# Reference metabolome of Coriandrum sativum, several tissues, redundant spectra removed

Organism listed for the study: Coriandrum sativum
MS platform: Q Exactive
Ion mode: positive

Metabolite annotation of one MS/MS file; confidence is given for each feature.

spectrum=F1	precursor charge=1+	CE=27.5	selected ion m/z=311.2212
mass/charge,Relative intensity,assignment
275.2001,100.0,C18H27O2+ (loss of 2 H2O)
293.2090,58.3,
209.1169,38.4,C12H17O3+ (loss of C6H14O)
237.1119,31.0,
81.0704,27.9,C6H9+
67.0549,24.9,C5H7+
69.0706,23.7,C5H9+
93.0703,18.9,C7H9+
55.0550,17.9,C4H7+
95.0860,16.7,C7H11+
79.0548,16.5,C6H7+
57.0706,16.4,C4H9+
105.0701,15.7,C8H9+
133.1010,14.0,C10H13+ (loss of C8H18O4)
107.0857,13.9,C8H11+
119.0857,9.5,C9H11+ (loss of C9H20O4)
257.1892,9.4,
83.0860,9.0,C6H11+
91.0548,9.0,C7H7+
109.1015,9.0,C8H13+
255.1219,8.9,
131.0857,8.7,C10H11+ (loss of C8H20O4)
121.0649,8.5,C8H9O+ (loss of C10H22O3)
147.1162,8.1,C11H15+ (loss of C7H16O4)
145.1011,7.8,C11H13+ (loss of C7H18O4)
121.1012,7.6,C9H13+ (loss of C9H18O4)
111.0442,7.2,C6H7O2+
97.1017,6.8,C7H13+
$$$$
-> The ion is C18H31O4+. Estimated probability 1.00.

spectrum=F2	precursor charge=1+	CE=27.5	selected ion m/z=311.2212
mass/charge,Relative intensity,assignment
275.2005,100.0,C18H27O2+ (loss of 2 H2O)
95.0860,48.5,C7H11+
81.0705,42.0,C6H9+
221.0808,39.5,
109.1014,35.6,C8H13+
67.0550,34.4,C5H7+
293.2108,31.0,C18H29O3+ (loss of H2O)
69.0706,30.5,C5H9+
251.2002,27.4,C16H27O2+ (loss of C2H4O2)
193.0499,26.7,
93.0703,21.0,C7H9+
107.0860,18.5,C8H11+
149.0234,15.9,
119.0856,15.6,C9H11+ (loss of C9H20O4)
121.1012,15.2,C9H13+ (loss of C9H18O4)
79.0548,15.1,C6H7+
105.0702,14.4,C8H9+
57.0707,13.6,C4H9+
133.1013,12.7,C10H13+ (loss of C8H18O4)
293.1388,12.7,
91.0546,11.4,C7H7+
209.1169,11.3,C12H17O3+ (loss of C6H14O)
149.0961,10.7,C10H13O+ (loss of C8H18O3)
145.1008,10.6,C11H13+ (loss of C7H18O4)
123.1167,10.5,C9H15+ (loss of C9H16O4)
135.1167,9.5,C10H15+ (loss of C8H16O4)
131.0858,9.3,C10H11+ (loss of C8H20O4)
55.0549,9.0,C4H7+
$$$$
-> The ion is C18H31O4+. Estimated probability 1.00.

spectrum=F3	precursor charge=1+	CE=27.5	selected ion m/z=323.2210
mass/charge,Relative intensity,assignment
231.1740,100.0,C16H23O+ (loss of C3H8O3)
133.1011,91.4,C10H13+ (loss of C9H18O4)
147.1167,76.1,C11H15+ (loss of C8H16O4)
213.1635,71.4,C16H21+ (loss of C3H10O4)
93.0703,67.8,C7H9+
105.0701,64.3,C8H9+
119.0856,61.8,C9H11+
91.0546,60.4,C7H7+
323.2214,56.7,precursor
79.0548,53.5,C6H7+
107.0858,44.2,C8H11+
81.0705,43.4,C6H9+
121.1012,36.9,C9H13+
67.0549,35.7,C5H7+
135.1167,33.1,C10H15+ (loss of C9H16O4)
95.0859,31.9,C7H11+
171.1166,31.5,C13H15+ (loss of C6H16O4)
189.1636,31.2,C14H21+ (loss of C5H10O4)
203.1790,29.4,C15H23+ (loss of C4H8O4)
145.1010,27.7,C11H13+ (loss of C8H18O4)
157.1010,24.0,C12H13+ (loss of C7H18O4)
131.0855,23.1,C10H11+ (loss of C9H20O4)
129.0699,19.1,C10H9+ (loss of C9H22O4)
249.1847,17.8,C16H25O2+ (loss of C3H6O2)
69.0706,16.7,C5H9+
109.1013,16.3,C8H13+
143.0853,16.2,C11H11+ (loss of C8H20O4)
117.0699,15.7,C9H9+
$$$$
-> The ion is C19H31O4+. Estimated probability 1.00.

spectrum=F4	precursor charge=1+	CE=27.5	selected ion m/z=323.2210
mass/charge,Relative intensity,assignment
231.1740,100.0,C16H23O+ (loss of C3H8O3)
133.1011,91.4,C10H13+ (loss of C9H18O4)
147.1168,68.3,C11H15+ (loss of C8H16O4)
213.1635,65.2,C16H21+ (loss of C3H10O4)
93.0703,64.0,C7H9+
105.0702,63.0,C8H9+
323.2218,59.9,precursor
119.0857,57.5,C9H11+
79.0548,57.4,C6H7+
91.0547,52.2,C7H7+
81.0705,38.7,C6H9+
107.0858,36.9,C8H11+
121.1013,36.4,C9H13+
135.1166,31.1,C10H15+ (loss of C9H16O4)
95.0859,30.3,C7H11+
189.1638,28.8,C14H21+ (loss of C5H10O4)
67.0549,27.7,C5H7+
145.1011,25.8,C11H13+ (loss of C8H18O4)
131.0855,25.5,C10H11+ (loss of C9H20O4)
171.1167,24.6,C13H15+ (loss of C6H16O4)
203.1793,23.8,C15H23+ (loss of C4H8O4)
176.1432,22.8,
157.1009,21.0,C12H13+ (loss of C7H18O4)
55.0550,16.1,C4H7+
69.0707,15.1,C5H9+
249.1858,15.1,C16H25O2+ (loss of C3H6O2)
279.1219,14.3,
103.0544,13.7,C8H7+
$$$$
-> The ion is C19H31O4+. Estimated probability 1.00.

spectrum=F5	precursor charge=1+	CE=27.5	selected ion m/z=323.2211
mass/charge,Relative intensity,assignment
231.1741,100.0,C16H23O+ (loss of C3H8O3)
133.1011,86.6,C10H13+ (loss of C9H18O4)
291.1010,84.6,
147.1167,74.1,C11H15+ (loss of C8H16O4)
105.0701,69.3,C8H9+
213.1635,64.2,C16H21+ (loss of C3H10O4)
119.0856,62.0,C9H11+
161.0596,61.8,C10H9O2+ (loss of C9H22O2)
93.0703,59.5,C7H9+
91.0546,55.2,C7H7+
323.2220,53.4,precursor
79.0548,49.8,C6H7+
81.0704,42.1,C6H9+
231.0800,41.1,
107.0858,39.3,C8H11+
121.1012,37.1,C9H13+
95.0859,33.5,C7H11+
259.0750,32.1,
260.0823,30.8,
189.1634,30.7,C14H21+ (loss of C5H10O4)
67.0549,30.6,C5H7+
171.1166,30.2,C13H15+ (loss of C6H16O4)
135.1167,29.0,C10H15+ (loss of C9H16O4)
203.1790,27.1,C15H23+ (loss of C4H8O4)
131.0854,22.3,C10H11+ (loss of C9H20O4)
145.1012,20.2,C11H13+ (loss of C8H18O4)
157.1008,19.3,C12H13+ (loss of C7H18O4)
203.0849,19.2,
$$$$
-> The ion is C19H31O4+. Estimated probability 1.00.

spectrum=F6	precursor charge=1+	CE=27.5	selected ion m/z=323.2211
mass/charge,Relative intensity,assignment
133.1011,100.0,C10H13+ (loss of C9H18O4)
231.1741,95.4,C16H23O+ (loss of C3H8O3)
105.0701,83.0,C8H9+
213.1636,81.6,C16H21+ (loss of C3H10O4)
147.1167,80.8,C11H15+ (loss of C8H16O4)
93.0703,64.7,C7H9+
79.0548,60.1,C6H7+
91.0547,59.7,C7H7+
323.2203,56.7,precursor
119.0856,53.9,C9H11+
81.0705,43.9,C6H9+
107.0858,40.1,C8H11+
189.1636,34.7,C14H21+ (loss of C5H10O4)
95.0860,34.4,C7H11+
135.1167,33.7,C10H15+ (loss of C9H16O4)
121.1012,32.5,C9H13+
67.0550,31.4,C5H7+
171.1165,29.5,C13H15+ (loss of C6H16O4)
203.1793,29.5,C15H23+ (loss of C4H8O4)
145.1012,29.3,C11H13+ (loss of C8H18O4)
131.0855,25.5,C10H11+ (loss of C9H20O4)
249.1853,20.6,C16H25O2+ (loss of C3H6O2)
157.1013,18.0,C12H13+ (loss of C7H18O4)
305.2111,17.4,C19H29O3+ (loss of H2O)
129.0699,16.2,C10H9+ (loss of C9H22O4)
109.1013,14.6,C8H13+
143.0851,14.3,C11H11+ (loss of C8H20O4)
69.0707,14.1,C5H9+
$$$$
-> The ion is C19H31O4+. Estimated probability 1.00.

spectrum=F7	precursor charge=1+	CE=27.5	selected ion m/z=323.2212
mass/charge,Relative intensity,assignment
113.0599,100.0,C6H9O2+
291.1950,51.7,C18H27O3+ (loss of CH4O)
95.0496,44.6,C6H7O+
67.0550,33.6,C5H7+
85.0653,29.2,C5H9O+
109.0650,26.8,C7H9O+
57.0343,25.9,C3H5O+
135.0804,22.7,C9H11O+ (loss of C10H20O3)
81.0705,22.3,C6H9+
273.1848,18.4,C18H25O2+ (loss of CH6O2)
93.0705,17.7,C7H9+
79.0549,16.2,C6H7+
91.0547,14.7,C7H7+
107.0860,14.0,C8H11+
95.0861,13.9,C7H11+
305.2122,11.5,C19H29O3+ (loss of H2O)
105.0701,11.3,C8H9+
131.0856,9.0,C10H11+ (loss of C9H20O4)
197.0630,8.7,
55.0550,8.5,C4H7+
217.1582,7.6,C15H21O+ (loss of C4H10O3)
55.0186,7.1,C3H3O+
135.1166,6.8,C10H15+ (loss of C9H16O4)
69.0705,6.6,C5H9+
97.0652,6.3,C6H9O+
109.1015,6.3,C8H13+
145.1011,6.3,C11H13+ (loss of C8H18O4)
119.0858,6.2,C9H11+
$$$$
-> The ion is C19H31O4+. Estimated probability 0.98.

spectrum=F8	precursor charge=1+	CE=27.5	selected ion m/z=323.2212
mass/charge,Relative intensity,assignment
323.2209,100.0,precursor
93.0703,75.4,C7H9+
133.1010,66.2,C10H13+ (loss of C9H18O4)
81.0704,62.6,C6H9+
91.0546,59.9,C7H7+
231.1740,57.5,C16H23O+ (loss of C3H8O3)
147.1167,56.9,C11H15+ (loss of C8H16O4)
79.0548,56.1,C6H7+
105.0702,55.7,C8H9+
57.0343,52.0,C3H5O+
95.0859,51.2,C7H11+
67.0549,49.1,C5H7+
119.0856,48.8,C9H11+
213.1634,46.4,C16H21+ (loss of C3H10O4)
107.0857,40.5,C8H11+
121.1012,36.2,C9H13+
131.0854,28.9,C10H11+ (loss of C9H20O4)
159.1166,27.5,C12H15+ (loss of C7H16O4)
55.0550,23.5,C4H7+
69.0706,23.5,C5H9+
171.1166,23.0,C13H15+ (loss of C6H16O4)
135.1166,22.2,C10H15+ (loss of C9H16O4)
249.1846,21.9,C16H25O2+ (loss of C3H6O2)
83.0860,21.2,C6H11+
145.1009,20.3,C11H13+ (loss of C8H18O4)
109.1013,19.5,C8H13+
203.1798,16.8,C15H23+ (loss of C4H8O4)
117.0701,15.9,C9H9+
$$$$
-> The ion is C19H31O4+. Estimated probability 1.00.

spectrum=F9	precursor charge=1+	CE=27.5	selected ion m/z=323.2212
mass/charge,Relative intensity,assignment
231.1740,100.0,C16H23O+ (loss of C3H8O3)
133.1011,89.9,C10H13+ (loss of C9H18O4)
147.1166,74.7,C11H15+ (loss of C8H16O4)
213.1635,72.0,C16H21+ (loss of C3H10O4)
93.0703,66.1,C7H9+
119.0856,66.0,C9H11+
105.0701,64.8,C8H9+
91.0547,55.8,C7H7+
323.2203,54.9,precursor
79.0548,48.4,C6H7+
107.0857,41.1,C8H11+
121.1013,37.9,C9H13+
189.1634,36.1,C14H21+ (loss of C5H10O4)
81.0705,35.8,C6H9+
67.0549,33.0,C5H7+
95.0859,31.5,C7H11+
135.1167,29.2,C10H15+ (loss of C9H16O4)
171.1167,28.3,C13H15+ (loss of C6H16O4)
145.1010,28.0,C11H13+ (loss of C8H18O4)
203.1792,24.7,C15H23+ (loss of C4H8O4)
131.0855,23.4,C10H11+ (loss of C9H20O4)
157.1010,21.5,C12H13+ (loss of C7H18O4)
143.0854,16.9,C11H11+ (loss of C8H20O4)
249.1848,16.3,C16H25O2+ (loss of C3H6O2)
129.0697,15.4,C10H9+ (loss of C9H22O4)
55.0550,14.9,C4H7+
69.0705,13.5,C5H9+
109.1013,12.2,C8H13+
$$$$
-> The ion is C19H31O4+. Estimated probability 1.00.

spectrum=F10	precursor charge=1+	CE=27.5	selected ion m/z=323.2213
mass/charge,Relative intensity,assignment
323.2207,100.0,precursor
93.0703,73.7,C7H9+
133.1011,58.8,C10H13+ (loss of C9H18O4)
81.0705,56.5,C6H9+
79.0548,54.3,C6H7+
147.1167,49.8,C11H15+ (loss of C8H16O4)
67.0550,48.6,C5H7+
105.0701,48.6,C8H9+
91.0547,47.4,C7H7+
95.0860,46.5,C7H11+
119.0855,45.3,C9H11+
231.1741,43.0,C16H23O+ (loss of C3H8O3)
213.1638,39.2,C16H21+ (loss of C3H10O4)
57.0343,39.1,C3H5O+
107.0857,37.8,C8H11+
121.1012,35.4,C9H13+
55.0551,22.6,C4H7+
99.0807,21.9,C6H11O+
83.0861,21.4,C6H11+
109.1014,20.2,C8H13+
159.1169,20.2,C12H15+ (loss of C7H16O4)
135.1168,20.1,C10H15+ (loss of C9H16O4)
131.0855,19.7,C10H11+ (loss of C9H20O4)
69.0706,18.9,C5H9+
145.1011,18.9,C11H13+ (loss of C8H18O4)
117.0700,16.6,C9H9+
137.0960,15.5,C9H13O+ (loss of C10H18O3)
203.1794,15.2,C15H23+ (loss of C4H8O4)
$$$$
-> The ion is C19H31O4+. Estimated probability 1.00.

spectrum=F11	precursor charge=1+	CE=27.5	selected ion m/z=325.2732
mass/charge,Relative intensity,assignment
81.0705,100.0,C6H9+
69.0706,53.3,C5H9+
111.0806,51.7,C7H11O+
95.0859,48.0,C7H11+
109.1014,44.6,C8H13+
307.2628,43.5,C20H35O2+ (loss of H2O)
107.0858,41.3,C8H11+
93.0703,39.2,C7H9+
153.1271,39.1,C10H17O+ (loss of C10H20O2)
289.2519,30.9,C20H33O+ (loss of 2 H2O)
181.1221,30.5,
123.1170,24.8,C9H15+
151.1116,22.9,
67.0550,22.7,C5H7+
135.1168,21.9,C10H15+ (loss of C10H22O3)
121.1013,17.9,C9H13+
137.1324,17.8,C10H17+ (loss of C10H20O3)
79.0547,14.5,C6H7+
55.0550,14.2,C4H7+
105.0701,13.6,C8H9+
133.1010,13.3,C10H13+ (loss of C10H24O3)
83.0861,13.0,C6H11+
169.1223,10.8,
149.1325,10.6,C11H17+ (loss of C9H20O3)
139.1117,9.7,C9H15O+ (loss of C11H22O2)
97.0649,9.5,C6H9O+
111.1170,9.5,C8H15+
85.0652,9.3,C5H9O+
$$$$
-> Level 3: related to FA 18:2;O, with +C2H4 (+28.0313 Da). (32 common, 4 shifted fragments) So [M+H]+ of C20H36O3. Likely change: C2H4 more (chain two carbons longer, or two methyls). The link is tentative.

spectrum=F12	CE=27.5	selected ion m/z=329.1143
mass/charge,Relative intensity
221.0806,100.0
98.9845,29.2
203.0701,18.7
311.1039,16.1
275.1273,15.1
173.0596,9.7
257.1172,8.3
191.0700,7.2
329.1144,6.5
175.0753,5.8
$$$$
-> Not annotated.

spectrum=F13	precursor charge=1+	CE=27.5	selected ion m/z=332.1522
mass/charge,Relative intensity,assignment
332.1522,100.0,precursor
315.1254,62.0,C15H23O5S+ (loss of NH3)
147.1166,60.2,C11H15+ (loss of C4H11NO5S)
193.1222,39.9,C12H17O2+ (loss of C3H9NO3S)
81.0704,39.0,C6H9+
165.1273,34.5,C11H17O+ (loss of C4H9NO4S)
122.0272,22.4,C3H8NO2S+
286.1469,22.4,C14H24NO3S+ (loss of CH2O2)
105.0701,21.8,C8H9+
95.0859,21.3,C7H11+
98.9845,19.4,
211.1325,19.3,C12H19O3+ (loss of C3H7NO2S)
67.0549,17.8,C5H7+
79.0548,17.4,C6H7+
91.0547,16.8,C7H7+
107.0858,14.5,C8H11+
119.0856,14.3,C9H11+
93.0703,11.6,C7H9+
76.0221,10.5,C2H6NS+
121.1012,10.3,C9H13+
74.0065,10.2,C2H4NS+
175.1113,10.2,C12H15O+ (loss of C3H11NO4S)
69.0706,9.6,C5H9+
137.1323,9.6,C10H17+ (loss of C5H9NO5S)
109.0650,8.5,C7H9O+
123.1169,7.4,C9H15+
120.0116,6.8,C3H6NO2S+
58.9958,5.7,C2H3S+
$$$$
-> The ion is C15H26NO5S+. Estimated probability 0.99.

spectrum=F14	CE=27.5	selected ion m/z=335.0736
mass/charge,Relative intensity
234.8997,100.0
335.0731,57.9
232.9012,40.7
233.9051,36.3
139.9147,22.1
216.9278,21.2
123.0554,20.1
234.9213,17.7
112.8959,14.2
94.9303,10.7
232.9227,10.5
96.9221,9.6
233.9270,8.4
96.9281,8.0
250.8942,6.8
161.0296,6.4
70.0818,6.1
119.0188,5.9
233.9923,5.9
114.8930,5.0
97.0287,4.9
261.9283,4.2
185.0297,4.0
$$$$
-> No confident match or formula.

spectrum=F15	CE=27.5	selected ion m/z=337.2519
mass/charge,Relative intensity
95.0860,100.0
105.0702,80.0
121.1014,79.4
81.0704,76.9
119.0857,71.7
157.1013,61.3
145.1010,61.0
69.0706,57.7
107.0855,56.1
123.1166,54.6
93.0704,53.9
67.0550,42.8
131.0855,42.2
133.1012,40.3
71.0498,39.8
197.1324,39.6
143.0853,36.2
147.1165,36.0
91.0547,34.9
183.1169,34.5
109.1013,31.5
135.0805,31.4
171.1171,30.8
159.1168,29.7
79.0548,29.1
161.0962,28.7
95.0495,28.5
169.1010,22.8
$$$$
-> Not annotated.

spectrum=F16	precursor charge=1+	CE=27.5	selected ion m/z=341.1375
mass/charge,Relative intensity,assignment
137.0596,100.0,C8H9O2+
175.0752,39.3,C11H11O2+ (loss of C9H10O3)
311.1273,17.6,C19H19O4+ (loss of CH2O)
279.1013,14.4,C18H15O3+ (loss of C2H6O2)
251.1062,14.1,C17H15O2+ (loss of C3H6O3)
161.0596,13.0,C10H9O2+ (loss of C10H12O3)
341.1386,11.5,precursor
219.0798,10.0,C16H11O+ (loss of C4H10O4)
187.0752,9.4,C12H11O2+ (loss of C8H10O3)
191.0852,7.1,C15H11+ (loss of C5H10O5)
105.0701,7.0,C8H9+
122.0365,6.9,
323.1270,6.4,C20H19O4+ (loss of H2O)
147.0802,6.1,C10H11O+ (loss of C10H10O4)
247.0745,5.3,
91.0545,5.1,C7H7+
291.1014,5.1,C19H15O3+ (loss of CH6O2)
119.0860,4.6,C9H11+
199.0752,4.6,C13H11O2+ (loss of C7H10O3)
203.0848,4.4,
86.0970,4.3,
69.8913,4.2,
231.0807,4.2,C17H11O+ (loss of C3H10O4)
259.0753,4.0,C18H11O2+ (loss of C2H10O3)
$$$$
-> The ion is C20H21O5+. Estimated probability 1.00.

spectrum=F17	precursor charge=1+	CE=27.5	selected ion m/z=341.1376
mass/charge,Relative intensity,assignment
137.0595,100.0,C8H9O2+
291.1010,55.8,C19H15O3+ (loss of CH6O2)
323.1271,51.8,C20H19O4+ (loss of H2O)
271.0959,51.2,C16H15O4+ (loss of C4H6O)
187.0750,47.2,C12H11O2+ (loss of C8H10O3)
270.0880,44.8,C16H14O4+•
341.1383,29.1,precursor
100.1125,27.8,
227.0697,23.3,C14H11O3+ (loss of C6H10O2)
182.1538,22.7,
263.1065,22.1,C18H15O2+ (loss of C2H6O3)
255.0650,22.0,C15H11O4+ (loss of C5H10O)
210.1482,21.9,
248.0826,20.5,C17H12O2+•
211.0750,20.3,C14H11O2+ (loss of C6H10O3)
175.0750,19.7,C11H11O2+ (loss of C9H10O3)
81.0703,16.0,C6H9+
55.0549,15.9,C4H7+
231.0808,15.5,C17H11O+ (loss of C3H10O4)
311.1277,15.5,C19H19O4+ (loss of CH2O)
203.0854,14.8,C16H11+ (loss of C4H10O5)
217.0849,14.2,
283.0960,13.8,C17H15O4+ (loss of C3H6O)
240.0774,13.4,C15H12O3+•
95.0858,12.7,C7H11+
239.0699,12.7,C15H11O3+ (loss of C5H10O2)
268.2145,12.2,
189.0909,11.8,C12H13O2+ (loss of C8H8O3)
$$$$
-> The ion is C20H21O5+. Estimated probability 1.00.

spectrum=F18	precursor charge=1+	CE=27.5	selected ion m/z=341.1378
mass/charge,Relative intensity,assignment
309.1120,100.0,C19H17O4+ (loss of CH4O)
162.0673,40.4,C10H10O2+•
309.0754,39.1,
91.0545,29.8,C7H7+
147.0438,29.3,C9H7O2+ (loss of C11H14O3)
119.0492,24.7,C8H7O+
161.0595,22.7,C10H9O2+ (loss of C10H12O3)
131.0494,18.9,C9H7O+
130.0410,15.5,C9H6O+•
102.0468,15.4,C8H6+•
105.0702,14.2,C8H9+
79.0547,12.7,C6H7+
103.0545,12.1,C8H7+
341.1381,11.6,precursor
137.0597,10.7,C8H9O2+
151.0751,10.5,C9H11O2+ (loss of C11H10O3)
105.0336,8.5,C7H5O+
133.0647,7.4,C9H9O+
179.0337,7.0,C9H7O4+ (loss of C11H14O)
121.0648,6.8,C8H9O+
95.0860,6.4,C7H11+
67.0549,5.8,C5H7+
95.0495,5.8,C6H7O+
93.0702,5.7,C7H9+
81.0704,5.5,C6H9+
219.0801,5.5,C16H11O+ (loss of C4H10O4)
235.0755,5.4,C16H11O2+ (loss of C4H10O3)
310.1153,5.4,
$$$$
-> The ion is C20H21O5+. Estimated probability 0.99.

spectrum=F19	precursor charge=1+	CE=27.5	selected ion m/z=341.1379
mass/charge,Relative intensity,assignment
137.0595,100.0,C8H9O2+
175.0750,27.6,C11H11O2+ (loss of C9H10O3)
81.0704,27.0,C6H9+
69.0705,18.8,C5H9+
109.1014,17.3,C8H13+
311.1272,16.1,C19H19O4+ (loss of CH2O)
251.1063,15.7,C17H15O2+ (loss of C3H6O3)
93.0702,15.6,C7H9+
95.0859,15.5,C7H11+
187.0752,14.4,C12H11O2+ (loss of C8H10O3)
305.2462,14.0,
107.0857,13.8,C8H11+
151.1114,13.7,C10H15O+ (loss of C10H6O4)
279.1011,13.3,C18H15O3+ (loss of C2H6O2)
123.1169,13.0,C9H15+
181.1220,12.3,
323.1273,12.3,C20H19O4+ (loss of H2O)
291.1013,12.0,C19H15O3+ (loss of CH6O2)
105.0700,11.2,C8H9+
161.0592,11.0,C10H9O2+ (loss of C10H12O3)
219.0798,10.2,
153.1272,10.0,
341.1376,9.0,precursor
67.0549,8.8,C5H7+
135.1165,8.5,C10H15+
191.0849,8.5,C15H11+ (loss of C5H10O5)
121.1010,8.4,C9H13+
271.0954,7.8,
$$$$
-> The ion is C20H21O5+. Estimated probability 1.00.

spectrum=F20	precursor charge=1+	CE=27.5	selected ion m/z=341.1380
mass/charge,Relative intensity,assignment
137.0595,100.0,C8H9O2+
175.0753,28.8,C11H11O2+ (loss of C9H10O3)
251.1062,18.3,C17H15O2+ (loss of C3H6O3)
311.1273,16.9,C19H19O4+ (loss of CH2O)
81.0704,16.7,C6H9+
279.1010,15.0,C18H15O3+ (loss of C2H6O2)
123.1169,14.3,C9H15+
219.0801,13.9,C16H11O+ (loss of C4H10O4)
69.0706,12.6,C5H9+
161.0596,12.3,C10H9O2+ (loss of C10H12O3)
93.0703,12.2,C7H9+
105.0702,10.9,C8H9+
95.0859,10.4,C7H11+
187.0752,10.4,C12H11O2+ (loss of C8H10O3)
191.0852,9.1,C15H11+ (loss of C5H10O5)
199.0751,8.8,C13H11O2+ (loss of C7H10O3)
122.0361,8.2,
109.1015,7.5,C8H13+
121.1012,7.3,C9H13+
291.1010,7.2,C19H15O3+ (loss of CH6O2)
79.0549,6.7,C6H7+
91.0545,6.4,C7H7+
107.0857,6.4,C8H11+
151.1119,6.3,C10H15O+ (loss of C10H6O4)
119.0855,6.1,C9H11+
203.0854,5.6,C16H11+ (loss of C4H10O5)
133.0648,5.4,C9H9O+
247.0749,5.3,C17H11O2+ (loss of C3H10O3)
$$$$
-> The ion is C20H21O5+. Estimated probability 1.00.
